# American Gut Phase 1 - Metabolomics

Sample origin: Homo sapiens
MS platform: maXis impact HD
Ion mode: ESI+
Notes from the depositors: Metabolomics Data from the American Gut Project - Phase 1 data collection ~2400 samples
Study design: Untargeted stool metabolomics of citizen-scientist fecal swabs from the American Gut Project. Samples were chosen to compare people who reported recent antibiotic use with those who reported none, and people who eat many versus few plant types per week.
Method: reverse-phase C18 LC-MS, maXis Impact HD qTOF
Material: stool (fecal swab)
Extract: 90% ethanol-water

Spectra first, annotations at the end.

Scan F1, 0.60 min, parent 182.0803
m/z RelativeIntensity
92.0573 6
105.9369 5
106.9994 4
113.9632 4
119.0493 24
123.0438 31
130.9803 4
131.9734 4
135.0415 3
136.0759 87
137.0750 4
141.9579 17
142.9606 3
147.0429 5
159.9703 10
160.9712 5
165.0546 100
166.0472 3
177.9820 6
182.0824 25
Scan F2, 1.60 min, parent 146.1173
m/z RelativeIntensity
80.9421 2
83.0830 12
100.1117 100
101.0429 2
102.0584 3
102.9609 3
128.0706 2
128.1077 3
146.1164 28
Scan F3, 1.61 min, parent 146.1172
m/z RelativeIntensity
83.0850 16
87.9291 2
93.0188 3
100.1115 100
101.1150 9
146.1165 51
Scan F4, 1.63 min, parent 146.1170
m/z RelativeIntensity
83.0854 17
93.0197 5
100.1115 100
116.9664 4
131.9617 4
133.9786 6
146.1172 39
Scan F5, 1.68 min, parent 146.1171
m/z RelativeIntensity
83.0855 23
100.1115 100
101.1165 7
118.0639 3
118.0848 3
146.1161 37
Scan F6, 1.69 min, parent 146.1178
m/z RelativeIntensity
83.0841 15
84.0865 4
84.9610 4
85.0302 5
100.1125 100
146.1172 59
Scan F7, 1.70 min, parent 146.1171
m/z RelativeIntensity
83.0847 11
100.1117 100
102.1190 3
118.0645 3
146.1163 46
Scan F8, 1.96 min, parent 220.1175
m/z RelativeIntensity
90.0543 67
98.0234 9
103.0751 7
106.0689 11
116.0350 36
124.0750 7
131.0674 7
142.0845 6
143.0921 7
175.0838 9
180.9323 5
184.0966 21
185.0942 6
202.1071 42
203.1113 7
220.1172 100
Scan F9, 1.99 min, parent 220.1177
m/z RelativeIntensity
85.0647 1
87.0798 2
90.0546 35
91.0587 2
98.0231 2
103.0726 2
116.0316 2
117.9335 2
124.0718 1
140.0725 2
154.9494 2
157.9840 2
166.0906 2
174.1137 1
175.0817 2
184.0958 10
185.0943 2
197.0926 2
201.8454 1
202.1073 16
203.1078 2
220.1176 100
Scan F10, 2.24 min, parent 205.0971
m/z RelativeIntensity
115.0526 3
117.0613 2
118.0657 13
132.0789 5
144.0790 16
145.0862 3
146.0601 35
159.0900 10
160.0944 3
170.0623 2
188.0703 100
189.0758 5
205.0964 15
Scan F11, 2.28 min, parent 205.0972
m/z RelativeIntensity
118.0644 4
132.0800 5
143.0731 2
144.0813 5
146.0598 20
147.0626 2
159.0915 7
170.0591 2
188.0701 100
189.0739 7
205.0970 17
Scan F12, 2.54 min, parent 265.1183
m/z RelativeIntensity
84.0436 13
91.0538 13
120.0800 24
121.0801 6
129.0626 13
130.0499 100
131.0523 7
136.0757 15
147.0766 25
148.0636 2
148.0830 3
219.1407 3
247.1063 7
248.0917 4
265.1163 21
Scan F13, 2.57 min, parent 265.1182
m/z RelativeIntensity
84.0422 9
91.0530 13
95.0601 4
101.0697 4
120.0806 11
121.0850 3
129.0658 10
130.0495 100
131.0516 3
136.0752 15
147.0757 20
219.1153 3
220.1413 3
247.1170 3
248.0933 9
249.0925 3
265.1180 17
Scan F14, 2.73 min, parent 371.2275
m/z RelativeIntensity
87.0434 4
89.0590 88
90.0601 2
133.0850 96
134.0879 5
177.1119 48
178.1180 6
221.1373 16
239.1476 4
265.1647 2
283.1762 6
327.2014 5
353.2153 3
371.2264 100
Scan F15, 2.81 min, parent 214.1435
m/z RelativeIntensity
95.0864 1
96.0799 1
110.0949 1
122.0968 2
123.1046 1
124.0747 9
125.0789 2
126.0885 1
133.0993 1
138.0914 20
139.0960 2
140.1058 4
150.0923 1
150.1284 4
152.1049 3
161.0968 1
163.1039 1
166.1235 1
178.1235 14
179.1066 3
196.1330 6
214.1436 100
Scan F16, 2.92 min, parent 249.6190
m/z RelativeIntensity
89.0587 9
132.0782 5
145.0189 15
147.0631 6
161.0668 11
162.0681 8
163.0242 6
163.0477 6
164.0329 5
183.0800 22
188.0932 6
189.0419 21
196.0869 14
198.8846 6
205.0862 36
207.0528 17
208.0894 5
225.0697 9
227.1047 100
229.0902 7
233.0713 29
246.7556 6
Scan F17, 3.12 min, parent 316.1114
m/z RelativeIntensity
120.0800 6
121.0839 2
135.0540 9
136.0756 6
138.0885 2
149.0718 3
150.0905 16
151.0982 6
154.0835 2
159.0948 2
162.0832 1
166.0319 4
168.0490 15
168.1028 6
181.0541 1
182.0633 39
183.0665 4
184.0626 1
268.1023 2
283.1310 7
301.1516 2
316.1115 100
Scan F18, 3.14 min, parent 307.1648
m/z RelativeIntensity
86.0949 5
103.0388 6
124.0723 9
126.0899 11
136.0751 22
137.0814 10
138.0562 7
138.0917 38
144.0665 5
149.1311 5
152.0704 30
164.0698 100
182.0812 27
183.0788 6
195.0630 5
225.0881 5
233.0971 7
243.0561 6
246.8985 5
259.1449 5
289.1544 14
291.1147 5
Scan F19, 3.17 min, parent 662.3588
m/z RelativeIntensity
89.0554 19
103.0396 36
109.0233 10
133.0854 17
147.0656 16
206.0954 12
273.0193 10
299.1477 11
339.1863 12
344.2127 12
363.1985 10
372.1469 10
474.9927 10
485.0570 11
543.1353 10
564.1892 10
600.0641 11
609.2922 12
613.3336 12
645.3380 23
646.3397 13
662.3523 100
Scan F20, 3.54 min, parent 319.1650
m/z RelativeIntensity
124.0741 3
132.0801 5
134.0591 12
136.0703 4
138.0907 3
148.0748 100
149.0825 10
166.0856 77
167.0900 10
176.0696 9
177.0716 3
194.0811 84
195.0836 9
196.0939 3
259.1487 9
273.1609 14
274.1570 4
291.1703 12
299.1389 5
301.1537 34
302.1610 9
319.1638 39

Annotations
F1 (182.0803): [M+H]+, C9H11NO3, C(=O)(O)C(N)Cc1ccc(O)cc1, Tyrosine [level 2]. Class: Organic acids and derivatives > Carboxylic acids and derivatives.
Assigned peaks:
  m/z 119.0493 C8H7O+ loss of CH5NO2
  m/z 123.0438 C7H7O2+ loss of C2H5NO
  m/z 136.0759 C8H10NO+ loss of CH2O2
  m/z 147.0429 C9H7O2+ loss of H2O + NH3
  m/z 165.0546 C9H9O3+ loss of NH3
  m/z 182.0824 precursor
F2 (146.1173): Composition C7H16NO2+; not identified further. Class: Carboxylic acids and derivatives.
Assigned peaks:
  m/z 100.1117 C6H14N+ loss of CH2O2
  m/z 146.1164 precursor
F3 (146.1172): Composition C7H16NO2+; not identified further. Class: Carboxylic acids and derivatives.
Assigned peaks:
  m/z 83.0850 C6H11+ loss of CH5NO2
  m/z 100.1115 C6H14N+ loss of CH2O2
  m/z 146.1165 precursor
F4 (146.1170): Composition C7H16NO2+; not identified further. Class: Carboxylic acids and derivatives.
Assigned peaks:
  m/z 83.0854 C6H11+ loss of CH5NO2
  m/z 100.1115 C6H14N+ loss of CH2O2
  m/z 146.1172 precursor
F5 (146.1171): Composition C7H16NO2+; not identified further. Class: Carboxylic acids and derivatives.
Assigned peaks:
  m/z 83.0855 C6H11+ loss of CH5NO2
  m/z 100.1115 C6H14N+ loss of CH2O2
  m/z 146.1161 precursor
F6 (146.1178): Composition C7H16NO2+; not identified further. Class: Carboxylic acids and derivatives.
Assigned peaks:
  m/z 100.1125 C6H14N+ loss of CH2O2
  m/z 146.1172 precursor
F7 (146.1171): Composition C7H16NO2+; not identified further. Class: Carboxylic acids and derivatives.
Assigned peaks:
  m/z 83.0847 C6H11+ loss of CH5NO2
  m/z 100.1117 C6H14N+ loss of CH2O2
  m/z 146.1163 precursor
F8 (220.1175): [M+H]+ of C9H17NO5. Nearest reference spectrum pantothenic acid, CC(C)(CO)C(O)C(=O)NCCC(=O)O; the fit is partial, so an isomer is as likely. Compound class: Organic oxygen compounds / Organooxygen compounds.
Assigned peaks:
  m/z 90.0543 C3H8NO2+
  m/z 98.0234 C4H4NO2+
  m/z 103.0751 C5H11O2+
  m/z 116.0350 C4H6NO3+
  m/z 124.0750 C7H10NO+ loss of C2H8O4
  m/z 184.0966 C9H14NO3+ loss of 2 H2O
  m/z 202.1071 C9H16NO4+ loss of H2O
  m/z 220.1172 precursor
F9 (220.1177): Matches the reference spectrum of pantothenic acid. Formula C9H17NO5, ion [M+H]+, structure CC(C)(CO)C(O)C(=O)NCCC(=O)O. Class: Organic oxygen compounds / Organooxygen compounds.
Assigned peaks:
  m/z 85.0647 C5H9O+
  m/z 87.0798 C5H11O+
  m/z 90.0546 C3H8NO2+
  m/z 98.0231 C4H4NO2+
  m/z 184.0958 C9H14NO3+ loss of 2 H2O
  m/z 202.1073 C9H16NO4+ loss of H2O
  m/z 220.1176 precursor
F10 (205.0971): [M+H]+ of Tryptophan (C11H12N2O2); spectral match. NC(Cc1c[nH]c2ccccc12)C(=O)O The spectrum does not separate it from O=C(O)CNCc1c[nH]c2ccccc12. Class: Organoheterocyclic compounds > Indoles and derivatives.
Assigned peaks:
  m/z 118.0657 C8H8N+ loss of C3H5NO2
  m/z 146.0601 C9H8NO+ loss of C2H5NO
  m/z 188.0703 C11H10NO2+ loss of NH3
  m/z 205.0964 precursor
F11 (205.0972): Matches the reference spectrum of Tryptophan. Formula C11H12N2O2, ion [M+H]+, structure NC(Cc1c[nH]c2ccccc12)C(=O)O. The isomer O=C(O)CNCc1c[nH]c2ccccc12 fits about as well. Class: Indoles and derivatives.
Assigned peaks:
  m/z 118.0644 C8H8N+ loss of C3H5NO2
  m/z 132.0800 C9H10N+ loss of C2H3NO2
  m/z 144.0813 C10H10N+ loss of CH3NO2
  m/z 146.0598 C9H8NO+ loss of C2H5NO
  m/z 159.0915 C10H11N2+ loss of CH2O2
  m/z 170.0591 C11H8NO+ loss of H2O + NH3
  m/z 188.0701 C11H10NO2+ loss of NH3
  m/z 205.0970 precursor
F12 (265.1183): Formula C13H16N2O4, ion [M+H]+. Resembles Phenylacetylglutamine (N=C(O)CCC(N=C(O)Cc1ccccc1)C(=O)O) but not peak for peak; possibly an isomer. Belongs to Organic acids and derivatives > Carboxylic acids and derivatives.
Assigned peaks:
  m/z 84.0436 C4H6NO+
  m/z 91.0538 C7H7+
  m/z 130.0499 C5H8NO3+
  m/z 136.0757 C8H10NO+
  m/z 147.0766 C5H11N2O3+
  m/z 247.1063 C13H15N2O3+ loss of H2O
  m/z 248.0917 C13H14NO4+ loss of NH3
  m/z 265.1163 precursor
F13 (265.1182): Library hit: Phenylacetylglutamine; C13H16N2O4; [M+H]+; c1cccc(CC(O)=NC(CCC(=N)O)C(=O)O)c1. Belongs to Carboxylic acids and derivatives.
Assigned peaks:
  m/z 101.0697 C4H9N2O+
  m/z 129.0658 C5H9N2O2+
  m/z 130.0495 C5H8NO3+ from *C(CCC(=N)O)C(=O)O
  m/z 136.0752 C8H10NO+ from *N=C(O)Cc1ccccc1
  m/z 147.0757 C5H11N2O3+
  m/z 265.1180 precursor
F14 (371.2275): Composition C16H35O9+; not identified further. Class: Organooxygen compounds. Estimated probability 0.99.
Assigned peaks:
  m/z 89.0590 C4H9O2+
  m/z 133.0850 C6H13O3+
  m/z 221.1373 C10H21O5+
  m/z 239.1476 C10H23O6+
  m/z 283.1762 C12H27O7+ loss of C4H8O2
  m/z 327.2014 C14H31O8+ loss of C2H4O
  m/z 371.2264 precursor
F15 (214.1435): C11H20NO3+; most likely C11H19NO3 as [M+H]+. No structure assigned.
Assigned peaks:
  m/z 96.0799 C6H10N+
  m/z 122.0968 C8H12N+ loss of C3H8O3
  m/z 124.0747 C7H10NO+ loss of C4H10O2
  m/z 138.0914 C8H12NO+ loss of C3H8O2
  m/z 140.1058 C8H14NO+ loss of C3H6O2
  m/z 179.1066 C11H15O2+ loss of H2O + NH3
  m/z 196.1330 C11H18NO2+ loss of H2O
  m/z 214.1436 precursor
F16 (249.6190): Unknown.
F17 (316.1114): C16H18N3O2S+; most likely C16H17N3O2S as [M+H]+. No structure assigned. Class: Benzimidazoles. Estimated probability 0.97.
Assigned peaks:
  m/z 120.0800 C8H10N+
  m/z 136.0756 C8H10NO+
  m/z 150.0905 C9H12NO+
  m/z 151.0982 C9H13NO+•
  m/z 166.0319 C8H8NOS+
  m/z 182.0633 C9H12NOS+
  m/z 283.1310 C16H17N3O2+•
  m/z 316.1115 precursor
Possible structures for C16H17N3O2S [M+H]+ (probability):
  0.48 5-O-Desmethyl Omeprazole Sulfide, COc1c(C)cnc(CSc2nc3ccc(O)cc3[nH]2)c1C
  0.08 Omeprazole 4-desmethylthioether, COc1ccc2nc(SCc3[nH]cc(C)c(=O)c3C)[nH]c2c1
  0.44 other
F18 (307.1648): Composition C16H23N2O4+; not identified further. Estimated probability 0.99.
Assigned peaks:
  m/z 103.0388 C4H7O3+
  m/z 136.0751 C8H10NO+
  m/z 138.0917 C8H12NO+
  m/z 152.0704 C8H10NO2+
  m/z 164.0698 C9H10NO2+
  m/z 182.0812 C9H12NO3+
  m/z 259.1449 C15H19N2O2+ loss of CH4O2
  m/z 289.1544 C16H21N2O3+ loss of H2O
F19 (662.3588): Unknown.
F20 (319.1650): C17H23N2O4+; most likely C17H22N2O4 as [M+H]+. No structure assigned. Estimated probability 0.95.
Assigned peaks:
  m/z 132.0801 C9H10N+
  m/z 134.0591 C8H8NO+
  m/z 148.0748 C9H10NO+
  m/z 149.0825 C9H11NO+•
  m/z 166.0856 C9H12NO2+
  m/z 176.0696 C10H10NO2+
  m/z 194.0811 C10H12NO3+
  m/z 273.1609 C16H21N2O2+ loss of CH2O2
  m/z 291.1703 C16H23N2O3+ loss of CO
  m/z 301.1537 C17H21N2O3+ loss of H2O
